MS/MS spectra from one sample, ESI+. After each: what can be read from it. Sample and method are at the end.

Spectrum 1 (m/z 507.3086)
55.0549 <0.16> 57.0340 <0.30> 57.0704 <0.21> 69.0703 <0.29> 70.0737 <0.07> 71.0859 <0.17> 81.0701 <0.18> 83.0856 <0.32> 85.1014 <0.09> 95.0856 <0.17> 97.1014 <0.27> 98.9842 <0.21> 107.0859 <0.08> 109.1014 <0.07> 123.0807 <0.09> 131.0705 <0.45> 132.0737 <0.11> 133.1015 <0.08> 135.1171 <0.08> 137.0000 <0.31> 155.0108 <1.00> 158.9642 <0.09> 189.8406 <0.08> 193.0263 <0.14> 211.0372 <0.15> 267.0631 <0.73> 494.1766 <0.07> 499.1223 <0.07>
Composition C30H44NaO5+; not identified further. This ion alone may not settle the call. It comes off at 367 s.
Peak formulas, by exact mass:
- 55.0549 C4H7+
- 57.0340 C3H5O+
- 57.0704 C4H9+
- 69.0703 C5H9+
- 71.0859 C5H11+
- 81.0701 C6H9+
- 83.0856 C6H11+
- 85.1014 C6H13+
- 95.0856 C7H11+
- 97.1014 C7H13+
- 107.0859 C8H11+
- 109.1014 C8H13+
- 123.0807 C8H11O+
- 131.0705 C6H11O3+
- 133.1015 C10H13+
- 135.1171 C10H15+
- 193.0263 C11H6NaO2+
- 211.0372 C11H8NaO3+
- 267.0631 C14H12NaO4+

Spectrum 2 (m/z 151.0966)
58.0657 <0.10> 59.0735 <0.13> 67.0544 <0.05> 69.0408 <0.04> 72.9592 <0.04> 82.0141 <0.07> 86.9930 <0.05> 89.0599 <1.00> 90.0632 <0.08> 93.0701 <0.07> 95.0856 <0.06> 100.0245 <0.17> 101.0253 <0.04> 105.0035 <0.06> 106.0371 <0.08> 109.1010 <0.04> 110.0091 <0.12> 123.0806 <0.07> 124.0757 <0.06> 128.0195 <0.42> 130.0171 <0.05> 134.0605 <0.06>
Composition C6H15O4+; not identified further. Class: Organooxygen compounds. May be an in-source fragment. It comes off at 371 s.
Peak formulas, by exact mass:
- 67.0544 C5H7+ loss of CH8O4
- 89.0599 C4H9O2+ loss of C2H6O2

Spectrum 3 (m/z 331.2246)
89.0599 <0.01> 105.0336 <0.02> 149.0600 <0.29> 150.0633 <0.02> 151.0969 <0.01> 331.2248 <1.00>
Composition C19H32NaO3+; not identified further. This ion alone may not settle the call. It comes off at 373 s.
Peak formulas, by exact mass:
- 105.0336 C7H5O+
- 149.0600 C9H9O2+
- 331.2248 C19H32NaO3+ (precursor)

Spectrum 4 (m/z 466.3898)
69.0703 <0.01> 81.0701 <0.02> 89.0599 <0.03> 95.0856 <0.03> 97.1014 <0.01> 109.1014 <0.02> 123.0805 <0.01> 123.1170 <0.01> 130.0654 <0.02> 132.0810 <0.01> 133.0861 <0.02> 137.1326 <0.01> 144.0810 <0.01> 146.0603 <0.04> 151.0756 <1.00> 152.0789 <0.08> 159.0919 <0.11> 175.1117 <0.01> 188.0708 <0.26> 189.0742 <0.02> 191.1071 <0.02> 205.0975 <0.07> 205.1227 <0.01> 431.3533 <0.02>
Ion C28H52NO4+, likely [M+NH4]+ of C28H48O4; structure open. It comes off at 374 s.
Peak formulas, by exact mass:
- 151.0756 C9H11O2+

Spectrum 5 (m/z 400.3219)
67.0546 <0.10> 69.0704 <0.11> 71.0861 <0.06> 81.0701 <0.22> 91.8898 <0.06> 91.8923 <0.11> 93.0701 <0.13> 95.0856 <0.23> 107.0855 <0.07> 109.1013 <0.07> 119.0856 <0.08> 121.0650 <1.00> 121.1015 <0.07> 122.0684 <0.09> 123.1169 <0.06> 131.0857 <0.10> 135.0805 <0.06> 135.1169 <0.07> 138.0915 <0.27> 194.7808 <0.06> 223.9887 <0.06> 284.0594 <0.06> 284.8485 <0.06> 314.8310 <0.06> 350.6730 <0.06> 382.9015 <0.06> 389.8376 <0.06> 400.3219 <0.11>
Tentative: FA 18:2 amide of tyramine (C26H41NO2, [M+H]+). Belongs to N-acyl amide. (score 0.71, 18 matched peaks). It comes off at 378 s.
Peak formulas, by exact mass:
- 67.0546 C5H7+
- 69.0704 C5H9+
- 71.0861 C5H11+
- 81.0701 C6H9+
- 93.0701 C7H9+
- 95.0856 C7H11+
- 107.0855 C8H11+
- 109.1013 C8H13+
- 119.0856 C9H11+
- 121.0650 C8H9O+
- 123.1169 C9H15+
- 135.1169 C10H15+
- 138.0915 C8H12NO+
- 400.3219 C26H42NO2+ (precursor)

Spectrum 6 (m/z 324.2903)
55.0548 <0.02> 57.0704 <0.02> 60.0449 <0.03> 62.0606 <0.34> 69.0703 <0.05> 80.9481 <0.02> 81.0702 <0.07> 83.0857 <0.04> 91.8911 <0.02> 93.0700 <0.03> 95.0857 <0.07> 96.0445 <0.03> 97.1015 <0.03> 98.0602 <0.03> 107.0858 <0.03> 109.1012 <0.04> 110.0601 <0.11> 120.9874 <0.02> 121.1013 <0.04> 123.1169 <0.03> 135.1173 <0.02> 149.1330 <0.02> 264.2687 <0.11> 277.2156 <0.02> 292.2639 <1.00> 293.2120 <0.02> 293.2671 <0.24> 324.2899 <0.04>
Composition C20H38NO2+; not identified further. It comes off at 379 s.
Peak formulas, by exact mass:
- 62.0606 C2H8NO+
- 69.0703 C5H9+
- 81.0702 C6H9+
- 83.0857 C6H11+
- 95.0857 C7H11+
- 110.0601 C6H8NO+
- 264.2687 C18H34N+ loss of C2H4O2
- 292.2639 C19H34NO+ loss of CH4O
- 324.2899 C20H38NO2+ (precursor)

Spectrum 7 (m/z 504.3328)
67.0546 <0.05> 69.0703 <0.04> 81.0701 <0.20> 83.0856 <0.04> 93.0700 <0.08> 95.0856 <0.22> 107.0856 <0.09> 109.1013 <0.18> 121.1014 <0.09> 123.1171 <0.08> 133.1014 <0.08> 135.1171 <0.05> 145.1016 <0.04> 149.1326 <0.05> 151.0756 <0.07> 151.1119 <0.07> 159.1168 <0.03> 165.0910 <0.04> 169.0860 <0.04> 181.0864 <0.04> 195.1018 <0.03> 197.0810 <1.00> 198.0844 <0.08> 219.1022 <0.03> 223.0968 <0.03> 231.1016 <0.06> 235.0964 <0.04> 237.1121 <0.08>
Composition C29H46NO6+; not identified further. It comes off at 383 s.
Peak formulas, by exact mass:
- 67.0546 C5H7+
- 81.0701 C6H9+
- 93.0700 C7H9+
- 95.0856 C7H11+
- 107.0856 C8H11+
- 109.1013 C8H13+
- 123.1171 C9H15+
- 133.1014 C10H13+
- 135.1171 C10H15+
- 145.1016 C11H13+
- 149.1326 C11H17+
- 151.0756 C9H11O2+
- 151.1119 C10H15O+
- 165.0910 C10H13O2+
- 169.0860 C9H13O3+
- 197.0810 C10H13O4+
- 231.1016 C14H15O3+
- 235.0964 C13H15O4+
- 237.1121 C13H17O4+

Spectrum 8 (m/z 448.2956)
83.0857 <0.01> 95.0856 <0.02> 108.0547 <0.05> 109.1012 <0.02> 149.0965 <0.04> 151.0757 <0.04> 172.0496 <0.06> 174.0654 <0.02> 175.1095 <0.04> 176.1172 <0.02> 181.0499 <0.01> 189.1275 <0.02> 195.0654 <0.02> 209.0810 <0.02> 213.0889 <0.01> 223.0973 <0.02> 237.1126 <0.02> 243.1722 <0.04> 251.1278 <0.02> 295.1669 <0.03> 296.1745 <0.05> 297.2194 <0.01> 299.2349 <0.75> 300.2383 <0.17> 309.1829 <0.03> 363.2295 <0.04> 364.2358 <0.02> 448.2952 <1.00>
Unknown. It comes off at 383 s.

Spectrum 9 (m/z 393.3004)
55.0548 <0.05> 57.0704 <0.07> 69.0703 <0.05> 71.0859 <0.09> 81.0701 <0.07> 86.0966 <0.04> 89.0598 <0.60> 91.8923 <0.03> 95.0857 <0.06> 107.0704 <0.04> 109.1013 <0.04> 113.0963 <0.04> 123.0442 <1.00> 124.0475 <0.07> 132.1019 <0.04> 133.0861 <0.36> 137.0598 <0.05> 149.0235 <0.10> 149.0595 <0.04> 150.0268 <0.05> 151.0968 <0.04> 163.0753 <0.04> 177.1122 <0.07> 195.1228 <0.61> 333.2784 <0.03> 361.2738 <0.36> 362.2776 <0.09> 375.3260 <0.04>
Ion C24H41O4+, likely [M+H]+ of C24H40O4; structure open. It comes off at 386 s.
Peak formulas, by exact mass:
- 55.0548 C4H7+
- 57.0704 C4H9+
- 69.0703 C5H9+
- 71.0859 C5H11+
- 81.0701 C6H9+
- 95.0857 C7H11+
- 109.1013 C8H13+
- 113.0963 C7H13O+
- 123.0442 C7H7O2+
- 137.0598 C8H9O2+
- 149.0235 C8H5O3+
- 163.0753 C10H11O2+
- 361.2738 C23H37O3+ loss of CH4O

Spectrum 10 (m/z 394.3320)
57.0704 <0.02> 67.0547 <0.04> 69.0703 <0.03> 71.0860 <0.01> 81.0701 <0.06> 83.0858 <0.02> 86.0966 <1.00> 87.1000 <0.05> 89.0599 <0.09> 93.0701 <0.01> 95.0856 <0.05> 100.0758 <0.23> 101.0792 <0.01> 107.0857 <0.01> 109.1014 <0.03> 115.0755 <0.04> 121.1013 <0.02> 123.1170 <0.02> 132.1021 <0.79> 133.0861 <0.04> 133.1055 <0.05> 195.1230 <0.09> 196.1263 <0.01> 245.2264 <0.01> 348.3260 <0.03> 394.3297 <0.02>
[M+H]+ of FA 18:2 amide of leucine, C24H43NO3; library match, given at the level the spectrum supports. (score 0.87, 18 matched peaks). It comes off at 389 s.
Peak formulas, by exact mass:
- 57.0704 C4H9+
- 67.0547 C5H7+
- 69.0703 C5H9+
- 71.0860 C5H11+
- 81.0701 C6H9+
- 83.0858 C6H11+
- 86.0966 C5H12N+
- 93.0701 C7H9+
- 95.0856 C7H11+
- 107.0857 C8H11+
- 109.1014 C8H13+
- 123.1170 C9H15+
- 132.1021 C6H14NO2+
- 245.2264 C18H29+
- 348.3260 C23H42NO+ loss of CH2O2
- 394.3297 C24H44NO3+ (precursor)

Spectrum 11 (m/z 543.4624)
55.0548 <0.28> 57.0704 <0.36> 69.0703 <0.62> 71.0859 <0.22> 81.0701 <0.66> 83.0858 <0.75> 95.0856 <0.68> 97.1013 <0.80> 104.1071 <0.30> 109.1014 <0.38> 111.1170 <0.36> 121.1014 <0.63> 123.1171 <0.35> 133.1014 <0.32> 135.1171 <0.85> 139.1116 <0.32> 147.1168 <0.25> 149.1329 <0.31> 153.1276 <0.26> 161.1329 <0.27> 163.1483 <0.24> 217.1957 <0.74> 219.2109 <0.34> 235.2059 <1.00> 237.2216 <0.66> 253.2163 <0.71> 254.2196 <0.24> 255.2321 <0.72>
Level 4: C32H62O6 | [M+H]+. It comes off at 392 s.
Peak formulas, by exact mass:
- 55.0548 C4H7+
- 57.0704 C4H9+
- 69.0703 C5H9+
- 71.0859 C5H11+
- 81.0701 C6H9+
- 83.0858 C6H11+
- 95.0856 C7H11+
- 97.1013 C7H13+
- 109.1014 C8H13+
- 111.1170 C8H15+
- 123.1171 C9H15+
- 133.1014 C10H13+
- 135.1171 C10H15+
- 139.1116 C9H15O+
- 147.1168 C11H15+
- 149.1329 C11H17+
- 153.1276 C10H17O+
- 161.1329 C12H17+
- 163.1483 C12H19+
- 217.1957 C16H25+
- 219.2109 C16H27+
- 235.2059 C16H27O+
- 237.2216 C16H29O+
- 253.2163 C16H29O2+
- 255.2321 C16H31O2+

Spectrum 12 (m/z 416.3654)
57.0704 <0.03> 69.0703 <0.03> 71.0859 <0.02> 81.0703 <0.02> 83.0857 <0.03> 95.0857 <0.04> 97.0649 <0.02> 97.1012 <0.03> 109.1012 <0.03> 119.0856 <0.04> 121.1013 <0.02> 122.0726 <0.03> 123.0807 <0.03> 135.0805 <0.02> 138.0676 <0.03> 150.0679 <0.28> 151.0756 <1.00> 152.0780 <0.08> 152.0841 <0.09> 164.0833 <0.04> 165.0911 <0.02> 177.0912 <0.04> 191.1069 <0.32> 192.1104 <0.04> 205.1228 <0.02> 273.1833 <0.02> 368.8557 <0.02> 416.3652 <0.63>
No annotation. It comes off at 399 s.

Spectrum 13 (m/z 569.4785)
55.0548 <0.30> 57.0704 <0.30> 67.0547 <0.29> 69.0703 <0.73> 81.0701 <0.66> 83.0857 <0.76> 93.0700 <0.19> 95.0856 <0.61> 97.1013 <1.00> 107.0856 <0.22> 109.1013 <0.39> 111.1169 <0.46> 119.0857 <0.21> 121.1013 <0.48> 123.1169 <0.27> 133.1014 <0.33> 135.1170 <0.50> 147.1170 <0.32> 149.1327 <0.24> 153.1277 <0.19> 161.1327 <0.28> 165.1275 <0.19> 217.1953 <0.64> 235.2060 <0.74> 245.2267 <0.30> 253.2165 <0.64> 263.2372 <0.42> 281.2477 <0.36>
Best ion formula, uncertain: C34H65O6+. It comes off at 399 s.
Peak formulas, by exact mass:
- 55.0548 C4H7+
- 57.0704 C4H9+
- 67.0547 C5H7+
- 69.0703 C5H9+
- 81.0701 C6H9+
- 83.0857 C6H11+
- 93.0700 C7H9+
- 95.0856 C7H11+
- 97.1013 C7H13+
- 107.0856 C8H11+
- 109.1013 C8H13+
- 111.1169 C8H15+
- 119.0857 C9H11+
- 123.1169 C9H15+
- 133.1014 C10H13+
- 135.1170 C10H15+
- 147.1170 C11H15+
- 149.1327 C11H17+
- 153.1277 C10H17O+
- 161.1327 C12H17+
- 165.1275 C11H17O+
- 217.1953 C16H25+
- 235.2060 C16H27O+
- 245.2267 C18H29+
- 253.2165 C16H29O2+
- 263.2372 C18H31O+
- 281.2477 C18H33O2+

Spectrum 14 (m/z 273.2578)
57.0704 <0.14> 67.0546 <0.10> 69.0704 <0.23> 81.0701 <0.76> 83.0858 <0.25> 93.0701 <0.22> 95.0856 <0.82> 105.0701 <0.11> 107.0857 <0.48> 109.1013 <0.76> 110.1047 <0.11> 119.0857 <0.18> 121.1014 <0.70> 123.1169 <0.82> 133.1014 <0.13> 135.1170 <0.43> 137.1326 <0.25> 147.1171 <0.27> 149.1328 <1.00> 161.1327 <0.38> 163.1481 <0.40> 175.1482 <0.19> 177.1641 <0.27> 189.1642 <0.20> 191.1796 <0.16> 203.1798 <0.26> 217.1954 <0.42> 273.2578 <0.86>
Composition C20H33+; not identified further. It comes off at 400 s.
Peak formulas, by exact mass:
- 57.0704 C4H9+
- 67.0546 C5H7+
- 69.0704 C5H9+
- 81.0701 C6H9+
- 83.0858 C6H11+
- 93.0701 C7H9+
- 95.0856 C7H11+
- 105.0701 C8H9+
- 107.0857 C8H11+
- 109.1013 C8H13+
- 119.0857 C9H11+
- 123.1169 C9H15+
- 133.1014 C10H13+
- 135.1170 C10H15+
- 137.1326 C10H17+
- 147.1171 C11H15+
- 149.1328 C11H17+
- 161.1327 C12H17+
- 163.1481 C12H19+
- 175.1482 C13H19+ loss of C7H14
- 177.1641 C13H21+ loss of C7H12
- 189.1642 C14H21+ loss of C6H12
- 191.1796 C14H23+ loss of C6H10
- 203.1798 C15H23+ loss of C5H10
- 217.1954 C16H25+ loss of C4H8
- 273.2578 C20H33+ (precursor)

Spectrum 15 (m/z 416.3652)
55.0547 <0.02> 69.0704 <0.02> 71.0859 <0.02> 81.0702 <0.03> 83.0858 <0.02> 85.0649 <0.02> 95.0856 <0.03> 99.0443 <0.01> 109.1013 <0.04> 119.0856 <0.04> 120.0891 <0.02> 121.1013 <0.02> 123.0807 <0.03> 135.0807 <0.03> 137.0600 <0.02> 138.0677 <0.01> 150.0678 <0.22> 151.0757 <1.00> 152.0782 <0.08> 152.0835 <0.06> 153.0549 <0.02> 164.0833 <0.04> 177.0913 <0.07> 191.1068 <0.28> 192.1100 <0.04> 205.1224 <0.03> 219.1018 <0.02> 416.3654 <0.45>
Unknown. It comes off at 410 s.

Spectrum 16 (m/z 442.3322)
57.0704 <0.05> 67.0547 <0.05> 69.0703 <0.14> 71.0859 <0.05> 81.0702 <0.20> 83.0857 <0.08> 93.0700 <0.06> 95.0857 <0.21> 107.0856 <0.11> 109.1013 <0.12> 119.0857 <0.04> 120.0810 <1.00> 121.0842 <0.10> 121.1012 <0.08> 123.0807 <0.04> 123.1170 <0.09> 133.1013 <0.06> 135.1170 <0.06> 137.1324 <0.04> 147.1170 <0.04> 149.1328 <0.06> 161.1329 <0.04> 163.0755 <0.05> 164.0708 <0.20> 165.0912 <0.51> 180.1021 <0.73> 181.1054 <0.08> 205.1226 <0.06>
Level 3: related to FA 18:2 amide of phenylalanine, with +CH2 (+14.0157 Da). So [M+H]+ of C28H43NO3. The scaffold is a hypothesis. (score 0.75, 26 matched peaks). It comes off at 416 s.
Peak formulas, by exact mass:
- 57.0704 C4H9+
- 67.0547 C5H7+
- 69.0703 C5H9+
- 71.0859 C5H11+
- 81.0702 C6H9+
- 83.0857 C6H11+
- 93.0700 C7H9+
- 95.0857 C7H11+
- 107.0856 C8H11+
- 109.1013 C8H13+
- 119.0857 C9H11+
- 120.0810 C8H10N+
- 123.0807 C8H11O+
- 123.1170 C9H15+
- 133.1013 C10H13+
- 135.1170 C10H15+
- 137.1324 C10H17+
- 147.1170 C11H15+
- 149.1328 C11H17+
- 161.1329 C12H17+
- 163.0755 C10H11O2+
- 180.1021 C10H14NO2+

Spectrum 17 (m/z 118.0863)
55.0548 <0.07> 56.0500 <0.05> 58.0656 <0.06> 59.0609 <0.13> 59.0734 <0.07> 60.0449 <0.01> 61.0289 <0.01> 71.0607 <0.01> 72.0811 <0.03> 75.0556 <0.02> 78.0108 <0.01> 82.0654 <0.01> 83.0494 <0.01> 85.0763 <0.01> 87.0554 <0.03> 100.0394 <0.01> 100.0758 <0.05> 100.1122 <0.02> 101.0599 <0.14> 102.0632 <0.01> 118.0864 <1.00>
Composition C5H12NO2+; not identified further. It comes off at 426 s.
Peak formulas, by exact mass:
- 55.0548 C4H7+ loss of CH5NO2
- 56.0500 C3H6N+ loss of C2H6O2
- 58.0656 C3H8N+ loss of C2H4O2
- 72.0811 C4H10N+ loss of CH2O2
- 82.0654 C5H8N+ loss of 2 H2O
- 83.0494 C5H7O+ loss of H2O + NH3
- 100.0758 C5H10NO+ loss of H2O
- 101.0599 C5H9O2+ loss of NH3
- 118.0864 C5H12NO2+ (precursor)

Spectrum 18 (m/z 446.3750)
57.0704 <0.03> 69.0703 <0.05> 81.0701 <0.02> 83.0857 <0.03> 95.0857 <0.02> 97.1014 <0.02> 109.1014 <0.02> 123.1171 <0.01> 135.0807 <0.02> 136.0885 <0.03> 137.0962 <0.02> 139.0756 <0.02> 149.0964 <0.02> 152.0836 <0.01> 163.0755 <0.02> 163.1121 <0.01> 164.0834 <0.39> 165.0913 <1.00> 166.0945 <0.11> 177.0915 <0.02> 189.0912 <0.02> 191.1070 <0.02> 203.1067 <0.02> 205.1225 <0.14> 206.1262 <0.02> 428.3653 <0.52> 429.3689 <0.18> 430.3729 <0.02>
Ion C27H48N3O2+; neutral C27H47N3O2, RDBE 6; structure open. It comes off at 427 s.
Peak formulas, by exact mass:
- 69.0703 C5H9+
- 164.0834 C10H12O2+•
- 165.0913 C10H13O2+
- 205.1225 C13H17O2+
- 428.3653 C27H46N3O+ loss of H2O

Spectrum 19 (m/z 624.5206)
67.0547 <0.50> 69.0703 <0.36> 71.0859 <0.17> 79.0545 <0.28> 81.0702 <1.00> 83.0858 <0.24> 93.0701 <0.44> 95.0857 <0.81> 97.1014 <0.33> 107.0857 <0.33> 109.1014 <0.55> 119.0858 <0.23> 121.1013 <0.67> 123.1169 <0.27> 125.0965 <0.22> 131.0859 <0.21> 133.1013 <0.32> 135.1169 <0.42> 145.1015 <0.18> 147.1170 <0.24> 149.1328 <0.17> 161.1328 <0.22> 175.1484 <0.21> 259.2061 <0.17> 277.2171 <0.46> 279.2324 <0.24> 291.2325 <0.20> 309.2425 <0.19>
Ion C37H70NO6+, likely [M+NH4]+ of C37H66O6; structure open. It comes off at 444 s.
Peak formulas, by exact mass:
- 67.0547 C5H7+
- 69.0703 C5H9+
- 71.0859 C5H11+
- 79.0545 C6H7+
- 81.0702 C6H9+
- 83.0858 C6H11+
- 93.0701 C7H9+
- 95.0857 C7H11+
- 97.1014 C7H13+
- 107.0857 C8H11+
- 109.1014 C8H13+
- 119.0858 C9H11+
- 123.1169 C9H15+
- 125.0965 C8H13O+
- 131.0859 C10H11+
- 133.1013 C10H13+
- 135.1169 C10H15+
- 145.1015 C11H13+
- 147.1170 C11H15+
- 149.1328 C11H17+
- 161.1328 C12H17+
- 175.1484 C13H19+
- 259.2061 C18H27O+
- 277.2171 C18H29O2+
- 279.2324 C18H31O2+
- 291.2325 C19H31O2+
- 309.2425 C19H33O3+

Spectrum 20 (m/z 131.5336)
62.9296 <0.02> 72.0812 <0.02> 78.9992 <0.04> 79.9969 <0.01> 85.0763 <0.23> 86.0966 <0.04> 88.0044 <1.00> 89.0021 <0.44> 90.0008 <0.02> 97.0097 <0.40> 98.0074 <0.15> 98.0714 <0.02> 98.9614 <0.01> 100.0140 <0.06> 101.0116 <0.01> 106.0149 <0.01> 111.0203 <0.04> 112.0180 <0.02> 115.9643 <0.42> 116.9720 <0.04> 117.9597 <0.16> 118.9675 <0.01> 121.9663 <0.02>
Unknown. It comes off at 461 s.

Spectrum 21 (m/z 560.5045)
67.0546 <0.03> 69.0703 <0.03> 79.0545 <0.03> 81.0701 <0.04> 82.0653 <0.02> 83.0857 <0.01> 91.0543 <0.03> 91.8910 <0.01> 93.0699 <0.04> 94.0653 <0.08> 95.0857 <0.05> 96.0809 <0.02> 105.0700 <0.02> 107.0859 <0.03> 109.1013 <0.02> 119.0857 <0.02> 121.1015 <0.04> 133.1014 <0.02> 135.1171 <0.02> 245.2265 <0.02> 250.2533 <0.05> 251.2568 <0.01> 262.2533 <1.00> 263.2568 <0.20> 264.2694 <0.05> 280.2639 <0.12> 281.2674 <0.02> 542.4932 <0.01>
Ion C36H66NO3+, likely [M+H]+ of C36H65NO3; structure open. It comes off at 473 s.
Peak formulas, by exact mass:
- 81.0701 C6H9+
- 93.0699 C7H9+
- 94.0653 C6H8N+
- 95.0857 C7H11+
- 250.2533 C17H32N+
- 262.2533 C18H32N+
- 264.2694 C18H34N+
- 280.2639 C18H34NO+

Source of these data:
Species: Mus musculus
MS platform: Q Exactive
Material: feces
Method: C18 positive mode DDA Q Exactive
Project: Maternal Infant Mouse Antibiotics
Keywords: antibiotics, milk
Repository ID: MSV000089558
